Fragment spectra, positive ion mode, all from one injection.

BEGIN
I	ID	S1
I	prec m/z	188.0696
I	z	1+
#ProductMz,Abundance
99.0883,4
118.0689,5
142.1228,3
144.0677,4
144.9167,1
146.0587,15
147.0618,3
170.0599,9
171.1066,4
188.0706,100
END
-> The ion is C11H10NO2+. It comes off at 1.4 min.
Assigned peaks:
  188.0706 precursor
  170.0599 C11H8NO+ (loss of H2O)
  146.0587 C9H8NO+ (loss of C2H2O)

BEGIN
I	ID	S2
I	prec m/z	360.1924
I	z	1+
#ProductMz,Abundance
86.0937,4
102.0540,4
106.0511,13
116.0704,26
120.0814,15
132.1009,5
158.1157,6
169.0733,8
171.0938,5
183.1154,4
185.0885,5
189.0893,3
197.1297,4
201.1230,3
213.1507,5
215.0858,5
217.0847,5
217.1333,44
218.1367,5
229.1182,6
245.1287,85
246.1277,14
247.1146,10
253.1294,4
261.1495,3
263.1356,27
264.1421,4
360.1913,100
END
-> Ion C19H26N3O4+, likely [M+H]+ of C19H25N3O4; structure open. It comes off at 2.3 min.
Chance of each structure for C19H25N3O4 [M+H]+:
  Pro-Phe-Pro, O=C(NC(Cc1ccccc1)C(=O)N1CCCC1C(=O)O)C1CCCN1 (53%)
  Phe-Pro-Pro, NC(Cc1ccccc1)C(=O)N1CCCC1C(=O)N1CCCC1C(=O)O (10%)
  not listed (37%)
Assigned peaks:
  360.1913 precursor
  263.1356 C14H19N2O3+ (loss of C5H7NO)
  261.1495 C16H21O3+ (loss of C3H5N3O)
  246.1277 C18H16N+
  245.1287 C14H17N2O2+
  229.1182 C10H17N2O4+
  217.1333 C13H17N2O+
  217.0847 C13H13O3+
  215.0858 C17H11+
  197.1297 C10H17N2O2+
  183.1154 C14H15+
  158.1157 C8H16NO2+
  132.1009 C6H14NO2+
  120.0814 C8H10N+
  116.0704 C5H10NO2+
  106.0511 C3H8NO3+
  102.0540 C4H8NO2+

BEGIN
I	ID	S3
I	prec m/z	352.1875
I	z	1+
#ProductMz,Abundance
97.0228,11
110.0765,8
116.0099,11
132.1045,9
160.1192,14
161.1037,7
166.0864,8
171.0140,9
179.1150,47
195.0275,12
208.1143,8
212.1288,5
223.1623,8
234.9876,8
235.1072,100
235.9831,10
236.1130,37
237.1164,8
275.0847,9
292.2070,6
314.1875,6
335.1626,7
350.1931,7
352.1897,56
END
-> The ion is C20H27NNaO3+. This ion alone may not settle the call. It comes off at 4.2 min.
Assigned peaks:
  352.1897 precursor
  335.1626 C20H24NaO3+ (loss of NH3)
  235.1072 C15H16NaO+
  212.1288 C11H18NO3+
  166.0864 C9H12NO2+
  116.0099 C5H3NNaO+

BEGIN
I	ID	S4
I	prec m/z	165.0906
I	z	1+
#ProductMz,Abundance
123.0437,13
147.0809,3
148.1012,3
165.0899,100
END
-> Ion C10H13O2+, likely [M+H]+ of C10H12O2; structure open. It comes off at 4.5 min.
Chance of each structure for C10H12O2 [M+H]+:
  3-methyl-3,4-dihydro-2H-chromen-8-ol, CC1COc2c(O)cccc2C1 (10%)
  CC1(C)Cc2cccc(O)c2O1 (5%)
  Propyl benzoate, CCCOC(=O)c1ccccc1 (4%)
  not listed (81%)
Assigned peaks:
  165.0899 precursor
  147.0809 C10H11O+ (loss of H2O)
  123.0437 C7H7O2+ (loss of C3H6)

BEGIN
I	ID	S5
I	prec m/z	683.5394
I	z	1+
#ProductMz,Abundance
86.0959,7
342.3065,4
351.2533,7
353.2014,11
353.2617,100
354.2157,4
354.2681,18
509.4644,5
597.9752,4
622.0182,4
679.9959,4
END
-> The ion is C38H76NaO8+. It comes off at 7.3 min.
Assigned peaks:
  353.2617 C19H38NaO4+

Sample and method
Species: Staphylococcus epidermidis
Acquired on: maXis
Setting: healthy human skin isolate
Medium: Tryptic Soy Broth
Material: bacterial culture supernatant extract
Extract: methanol
Data set: Staphylococcus healthy skin isolates
Repository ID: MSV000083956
